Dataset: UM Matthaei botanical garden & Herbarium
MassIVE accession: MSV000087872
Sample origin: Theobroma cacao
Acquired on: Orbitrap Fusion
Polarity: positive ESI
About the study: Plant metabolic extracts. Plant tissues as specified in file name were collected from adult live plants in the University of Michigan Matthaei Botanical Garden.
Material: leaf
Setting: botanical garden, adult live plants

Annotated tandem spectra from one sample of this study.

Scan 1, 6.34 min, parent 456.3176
ABUNDANT (>33%): [59.0499 [C3H7O+],131.0704 [C6H11O3+]]
LESS ABUNDANT (8-33%): [103.0758 [C5H11O2+]]
LOW ABUNDANCE (<8%): [115.0758,117.0913 [C6H13O2+],175.1325,189.1121 [C9H17O4+],439.2897]
Call: Likely formula C21H42O9 ([M+NH4]+, ion C21H46NO9+).
Ranked candidates for C21H42O9 [M+NH4]+: CC(O)COC(C)COC(C)COC(C)COC(C)COC(C)COC(C)C(=O)O (in silico): 15% | CC(O)COC(C)COC(C)COC(C)COC(C)COC(C)COCCC(=O)O: 5% | something else: 80%

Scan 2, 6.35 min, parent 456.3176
ABUNDANT (>33%): [59.0499 [C3H7O+],131.0704 [C6H11O3+]]
LESS ABUNDANT (8-33%): [103.0757 [C5H11O2+],117.0911 [C6H13O2+],189.1121 [C9H17O4+]]
LOW ABUNDANCE (<8%): [115.0756,175.1329,415.2176]
Call: Likely formula C21H42O9 ([M+NH4]+, ion C21H46NO9+).
Ranked candidates for C21H42O9 [M+NH4]+: CC(O)COC(C)COC(C)COC(C)COC(C)COC(C)COC(C)C(=O)O (in silico): 15% | CC(O)COC(C)COC(C)COC(C)COC(C)COC(C)COCCC(=O)O: 5% | something else: 80%

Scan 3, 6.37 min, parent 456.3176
ABUNDANT (>33%): [59.0499 [C3H7O+],131.0704 [C6H11O3+]]
LESS ABUNDANT (8-33%): [103.0757 [C5H11O2+]]
LOW ABUNDANCE (<8%): [115.0758 [C6H11O2+],117.0914 [C6H13O2+],175.1329 [C9H19O3+],189.1122 [C9H17O4+],247.0529,247.1535,336.6856,415.2192,439.2896]
Call: Likely formula C21H42O9 ([M+NH4]+, ion C21H46NO9+).
Ranked candidates for C21H42O9 [M+NH4]+: CC(O)COC(C)COC(C)COC(C)COC(C)COC(C)COC(C)C(=O)O (in silico): 15% | CC(O)COC(C)COC(C)COC(C)COC(C)COC(C)COCCC(=O)O: 5% | something else: 80%

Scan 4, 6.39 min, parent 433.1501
ABUNDANT (>33%): [181.0856 [C10H13O3+],209.0808 [C11H13O4+],210.0885 [C11H14O4+•],223.0600 [C11H11O5+]]
LESS ABUNDANT (8-33%): [177.0550 [C10H9O3+],181.0500 [C9H9O4+]]
LOW ABUNDANCE (<8%): [149.0597,154.0630,162.8588,163.0389 [C9H7O3+],167.0716,179.0701 [C10H11O3+],180.0422,195.0652 [C10H11O4+],200.8974,251.0918 [C13H15O5+],322.2076,336.6854,336.7335,415.2476]
Call: Likely formula C22H24O9 ([M+H]+, ion C22H25O9+).
Ranked candidates for C22H24O9 [M+H]+: COc1cc(C(=O)C(C)Oc2c(OC)cc(C=CC(=O)O)cc2OC)cc(OC)c1O (in silico): 17% | something else: 83%

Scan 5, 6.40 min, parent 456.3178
ABUNDANT (>33%): [59.0499 [C3H7O+],131.0704 [C6H11O3+]]
LESS ABUNDANT (8-33%): [103.0760 [C5H11O2+],115.0760 [C6H11O2+],117.0918 [C6H13O2+],189.1132 [C9H17O4+]]
LOW ABUNDANCE (<8%): [57.0346,101.0972,163.0395 [C9H7O3+],175.1338,235.0746,247.0535,259.0964,336.6598,336.6947]
Call: Likely formula C21H42O9 ([M+NH4]+, ion C21H46NO9+).
Ranked candidates for C21H42O9 [M+NH4]+: CC(O)COC(C)COC(C)COC(C)COC(C)COC(C)COC(C)C(=O)O (in silico): 15% | CC(O)COC(C)COC(C)COC(C)COC(C)COC(C)COCCC(=O)O: 5% | something else: 80%

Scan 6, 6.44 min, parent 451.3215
ABUNDANT (>33%): [187.1482 [C14H19+],201.1638 [C15H21+],241.1953 [C18H25+],405.3150 [C29H41O+],407.3316 [C29H43O+],451.3212 [precursor]]
LESS ABUNDANT (8-33%): [81.0707 [C6H9+],83.0501 [C5H7O+],93.0707 [C7H9+],95.0857 [C7H11+],105.0706 [C8H9+],107.0859 [C8H11+],109.1019 [C8H13+],119.0858 [C9H11+],121.1018 [C9H13+],133.1017 [C10H13+],145.1017 [C11H13+],147.1176 [C11H15+],149.1327 [C11H17+],161.1330 [C12H17+],163.1487 [C12H19+],165.1275 [C11H17O+],173.1332 [C13H17+],175.1477 [C13H19+],177.1644 [C13H21+],189.1636 [C14H21+],199.1483 [C15H19+],205.1590 [C14H21O+],213.1636 [C16H21+],217.1595 [C15H21O+],229.1596 [C16H21O+],239.1800 [C18H23+],243.2113 [C18H27+],267.2117 [C20H27+],387.3056 [C29H39+],433.3103 [C30H41O2+]]
Call: Composition C30H43O3+; not identified further.

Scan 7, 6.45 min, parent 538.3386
ABUNDANT (>33%): [411.2896 [C27H39O3+],415.2844 [C26H39O4+],439.2843 [C28H39O4+],457.2950 [C28H41O5+],475.3053 [C28H43O6+]]
LESS ABUNDANT (8-33%): [149.1327 [C11H17+],215.1432 [C15H19O+],393.2788 [C27H37O2+],421.2739 [C28H37O3+],429.3002 [C27H41O4+]]
LOW ABUNDANCE (<8%): [51.9202,52.0296,137.1326 [C10H17+],163.1478,197.1540 [C12H21O2+],239.1267,281.0717,325.2419,345.2068 [C21H29O4+],351.2670,375.2686 [C27H35O+],503.3026]
Call: Likely formula C29H44O8 ([M+NH4]+, ion C29H48NO8+).

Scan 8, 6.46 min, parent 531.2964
ABUNDANT (>33%): [467.2791 [C29H39O5+],485.2897 [C29H41O6+]]
LESS ABUNDANT (8-33%): [439.2850 [C28H39O4+],513.2824]
LOW ABUNDANCE (<8%): [399.2167,421.2726,495.2725,531.2903 [precursor]]
Call: Composition C30H43O8+; not identified further.

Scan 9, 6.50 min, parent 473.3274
ABUNDANT (>33%): [185.1324 [C14H17+],187.1483 [C14H19+],201.1635 [C15H21+],391.2998 [C28H39O+],409.3101 [C28H41O2+],437.3047 [C29H41O3+]]
LESS ABUNDANT (8-33%): [119.0859 [C9H11+],121.1012 [C9H13+],133.1015 [C10H13+],137.1323 [C10H17+],145.1015 [C11H13+],147.1170 [C11H15+],149.1329 [C11H17+],153.0911 [C9H13O2+],159.1169 [C12H15+],161.1323 [C12H17+],173.1322 [C13H17+],175.1482 [C13H19+],179.1429 [C12H19O+],183.1172 [C14H15+],189.1641 [C14H21+],199.1482 [C15H19+],205.1589 [C14H21O+],213.1635 [C16H21+],217.1594 [C15H21O+],219.1746 [C15H23O+],223.1690 [C14H23O2+],245.1540 [C16H21O2+],339.2315 [C23H31O2+],373.2897 [C28H37+],393.3159 [C28H41O+],395.2945 [C27H39O2+],411.3272 [C28H43O2+],419.2938 [C29H39O2+],427.3232,455.3116]
Call: Likely formula C29H44O5 ([M+H]+, ion C29H45O5+).

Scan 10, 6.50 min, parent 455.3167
ABUNDANT (>33%): [187.1481 [C14H19+],437.3048 [C29H41O3+],455.3137 [precursor]]
LESS ABUNDANT (8-33%): [95.0860 [C7H11+],119.0860 [C9H11+],121.1015 [C9H13+],131.0703 [C6H11O3+],133.1014 [C10H13+],145.1011 [C11H13+],149.1327 [C11H17+],159.1169 [C12H15+],161.1323 [C12H17+],171.1171 [C13H15+],173.1319 [C13H17+],175.1481 [C13H19+],183.1165 [C14H15+],185.1330 [C14H17+],189.1634 [C14H21+],199.1480 [C15H19+],201.1638 [C15H21+],391.2988 [C28H39O+],409.3095 [C28H41O2+],419.2956 [C29H39O2+]]
LOW ABUNDANCE (<8%): [107.0858 [C8H11+],109.1014 [C8H13+],131.0857 [C10H11+],147.1161 [C11H15+],153.0908 [C9H13O2+],163.1481 [C12H19+],179.1434 [C12H19O+],213.1636 [C16H21+],219.1743 [C15H23O+],221.1536 [C14H21O2+],227.1800 [C17H23+],393.3148 [C28H41O+],395.2948 [C27H39O2+]]
Call: Composition C29H43O4+; not identified further.

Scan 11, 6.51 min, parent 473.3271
ABUNDANT (>33%): [185.1324 [C14H17+],187.1483 [C14H19+],205.1589 [C14H21O+],391.2990 [C28H39O+],409.3101 [C28H41O2+],427.3208 [C28H43O3+],437.3062 [C29H41O3+],455.3166 [C29H43O4+]]
LESS ABUNDANT (8-33%): [95.0860 [C7H11+],107.0858 [C8H11+],119.0858 [C9H11+],121.1013 [C9H13+],133.1012 [C10H13+],145.1012 [C11H13+],147.1170 [C11H15+],153.0911 [C9H13O2+],159.1167 [C12H15+],161.1319 [C12H17+],163.1479 [C12H19+],167.1066 [C10H15O2+],173.1326 [C13H17+],175.1480 [C13H19+],179.1431 [C12H19O+],181.1223 [C11H17O2+],189.1636 [C14H21+],191.1433 [C13H19O+],199.1482 [C15H19+],201.1634 [C15H21+],203.1434 [C14H19O+],213.1635 [C16H21+],217.1587 [C15H21O+],219.1744 [C15H23O+],223.1692 [C14H23O2+],245.1530 [C16H21O2+],373.2880,473.3287 [precursor]]
Call: Likely formula C29H44O5 ([M+H]+, ion C29H45O5+). Class: Prenol lipids.

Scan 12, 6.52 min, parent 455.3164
ABUNDANT (>33%): [185.1326 [C14H17+],187.1481 [C14H19+],201.1640 [C15H21+],409.3094 [C28H41O2+],437.3047 [C29H41O3+],455.3183 [precursor]]
LESS ABUNDANT (8-33%): [59.0501 [C3H7O+],81.0707 [C6H9+],91.8821,95.0861 [C7H11+],109.1014 [C8H13+],119.0864 [C9H11+],121.1016 [C9H13+],131.0704 [C6H11O3+],131.0854 [C10H11+],133.1019 [C10H13+],145.1019 [C11H13+],147.1172 [C11H15+],159.1172 [C12H15+],161.1331 [C12H17+],173.1333 [C13H17+],175.1481 [C13H19+],177.1642 [C13H21+],179.1443,189.1635 [C14H21+],199.1489 [C15H19+],203.1432 [C14H19O+],205.1600,213.1650,217.1589 [C15H21O+],233.1546 [C15H21O2+],321.2223 [C23H29O+],373.2899 [C28H37+],391.3004 [C28H39O+],419.2956 [C29H39O2+],425.3090]
Call: Composition C29H43O4+; not identified further.

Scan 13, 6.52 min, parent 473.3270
ABUNDANT (>33%): [173.1322 [C13H17+],187.1480 [C14H19+],201.1638 [C15H21+],203.1427 [C14H19O+],205.1585 [C14H21O+],391.3000 [C28H39O+],409.3102 [C28H41O2+],427.3204 [C28H43O3+],455.3137]
LESS ABUNDANT (8-33%): [107.0862 [C8H11+],109.1014 [C8H13+],119.0862 [C9H11+],121.1015 [C9H13+],133.1014 [C10H13+],147.1170 [C11H15+],153.0910 [C9H13O2+],159.1175 [C12H15+],161.1324 [C12H17+],163.1482 [C12H19+],167.1071 [C10H15O2+],175.1483 [C13H19+],177.1646 [C13H21+],179.1070 [C11H15O2+],179.1434 [C12H19O+],181.1227 [C11H17O2+],185.1327 [C14H17+],189.1635 [C14H21+],199.1482 [C15H19+],217.1589 [C15H21O+],219.1740 [C15H23O+],221.1543 [C14H21O2+],223.1694 [C14H23O2+],235.1697 [C15H23O2+],379.3009 [C27H39O+],437.3049 [C29H41O3+],473.3265 [precursor]]
Call: Likely formula C29H44O5 ([M+H]+, ion C29H45O5+).

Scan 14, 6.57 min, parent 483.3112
ABUNDANT (>33%): [235.1693 [C15H23O2+],419.2947 [C29H39O2+],437.3052 [C29H41O3+],483.3162 [precursor]]
LESS ABUNDANT (8-33%): [59.0499 [C3H7O+],119.0858 [C9H11+],121.1011 [C9H13+],133.1012 [C10H13+],145.1014 [C11H13+],159.1166 [C12H15+],161.1326 [C12H17+],173.1326 [C13H17+],175.1479 [C13H19+],185.1325 [C14H17+],187.1475 [C14H19+],189.1271 [C13H17O+],197.1330 [C15H17+],199.1481 [C15H19+],201.1277 [C14H17O+],203.1434 [C14H19O+],205.1590 [C14H21O+],215.1432 [C15H19O+],217.1588 [C15H21O+],229.1584 [C16H21O+],233.1537 [C15H21O2+],247.1694 [C16H23O2+],401.2846 [C29H37O+],447.2894 [C30H39O3+],465.3011 [C30H41O4+]]
LOW ABUNDANCE (<8%): [107.0856 [C8H11+],175.1123 [C12H15O+],177.1267 [C12H17O+],183.1165 [C14H15+],213.1634 [C16H21+],221.1538 [C14H21O2+],249.1857 [C16H25O2+]]
Call: Composition C30H43O5+; not identified further.

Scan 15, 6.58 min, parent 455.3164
ABUNDANT (>33%): [437.3050 [C29H41O3+],455.3159 [precursor]]
LESS ABUNDANT (8-33%): [119.0861 [C9H11+],145.1014 [C11H13+],159.1166 [C12H15+],161.1324 [C12H17+],173.1327 [C13H17+],177.1273 [C12H17O+],185.1325 [C14H17+],189.1273 [C13H17O+],199.1482 [C15H19+],203.1431 [C14H19O+],217.1590 [C15H21O+],419.2943 [C29H39O2+]]
LOW ABUNDANCE (<8%): [95.0860 [C7H11+],107.0861 [C8H11+],109.1015 [C8H13+],121.1012 [C9H13+],133.1015 [C10H13+],135.0805 [C9H11O+],147.1170 [C11H15+],149.1325 [C11H17+],161.0960 [C11H13O+],163.1117 [C11H15O+],171.1167 [C13H15+],175.1111 [C12H15O+],183.1173 [C14H15+],187.1483 [C14H19+],189.1636 [C14H21+],191.1427 [C13H19O+],201.1278 [C14H17O+],205.1588 [C14H21O+],215.1427 [C15H19O+],233.1540 [C15H21O2+],401.2832 [C29H37O+],409.3109 [C28H41O2+]]
Call: Composition C29H43O4+; not identified further.

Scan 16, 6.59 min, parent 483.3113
ABUNDANT (>33%): [235.1692 [C15H23O2+],419.2945 [C29H39O2+],437.3053 [C29H41O3+],483.3114 [precursor]]
LESS ABUNDANT (8-33%): [95.0860 [C7H11+],107.0859 [C8H11+],119.0858 [C9H11+],121.1013 [C9H13+],133.1012 [C10H13+],145.1013 [C11H13+],159.1169 [C12H15+],173.1326 [C13H17+],175.1480 [C13H19+],177.1276 [C12H17O+],183.1167 [C14H15+],185.1324 [C14H17+],187.1482 [C14H19+],189.1275 [C13H17O+],199.1481 [C15H19+],201.1276 [C14H17O+],203.1433 [C14H19O+],205.1590 [C14H21O+],215.1430 [C15H19O+],217.1589 [C15H21O+],221.1533 [C14H21O2+],229.1588 [C16H21O+],233.1539 [C15H21O2+],247.1693 [C16H23O2+],249.1857 [C16H25O2+],401.2839 [C29H37O+],447.2890 [C30H39O3+],465.3004 [C30H41O4+]]
LOW ABUNDANCE (<8%): [59.0499 [C3H7O+],109.1015 [C8H13+],179.1073 [C11H15O2+],191.1427 [C13H19O+]]
Call: Composition C30H43O5+; not identified further.

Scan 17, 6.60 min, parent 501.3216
ABUNDANT (>33%): [437.3051 [C29H41O3+],455.3161 [C29H43O4+]]
LESS ABUNDANT (8-33%): [59.0499 [C3H7O+],117.0913 [C6H13O2+],119.0856 [C9H11+],159.1172 [C12H15+],163.1116 [C11H15O+],173.1331 [C13H17+],175.1333 [C9H19O3+],185.1325 [C14H17+],187.1481 [C14H19+],189.1273 [C13H17O+],191.1435 [C13H19O+],199.1482 [C15H19+],201.1276 [C14H17O+],203.1430 [C14H19O+],205.1593 [C14H21O+],215.1441 [C15H19O+],217.1591 [C15H21O+],221.1537 [C14H21O2+],233.1531 [C15H21O2+],235.1693 [C15H23O2+],419.2953 [C29H39O2+],465.3047,483.3174,501.3193 [precursor]]
LOW ABUNDANCE (<8%): [121.1012 [C9H13+],135.0802 [C9H11O+],145.1011 [C11H13+],161.0959 [C11H13O+],175.1127 [C12H15O+],175.1487 [C13H19+],177.1272 [C12H17O+],183.1166 [C14H15+],229.1589 [C16H21O+],447.2897 [C30H39O3+]]
Call: Composition C30H45O6+; not identified further. Another ion of the same compound would help confirm this.

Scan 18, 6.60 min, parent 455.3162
ABUNDANT (>33%): [437.3054 [C29H41O3+],455.3155 [precursor]]
LESS ABUNDANT (8-33%): [159.1169 [C12H15+],173.1327 [C13H17+],177.1270 [C12H17O+],185.1325 [C14H17+],189.1272 [C13H17O+],203.1426 [C14H19O+],217.1585 [C15H21O+],419.2956 [C29H39O2+]]
LOW ABUNDANCE (<8%): [95.0861 [C7H11+],109.1012 [C8H13+],119.0857 [C9H11+],121.1016 [C9H13+],133.1015 [C10H13+],135.0801 [C9H11O+],145.1009 [C11H13+],147.1170 [C11H15+],161.0963 [C11H13O+],161.1328 [C12H17+],171.1171 [C13H15+],175.1119 [C12H15O+],175.1475 [C13H19+],183.1174 [C14H15+],187.1483 [C14H19+],189.1637 [C14H21+],191.1433 [C13H19O+],199.1482 [C15H19+],201.1275 [C14H17O+],205.1586 [C14H21O+],215.1426 [C15H19O+],229.1585 [C16H21O+],233.1541 [C15H21O2+],259.1693 [C17H23O2+],401.2867,409.3118 [C28H41O2+]]
Call: Composition C29H43O4+; not identified further.
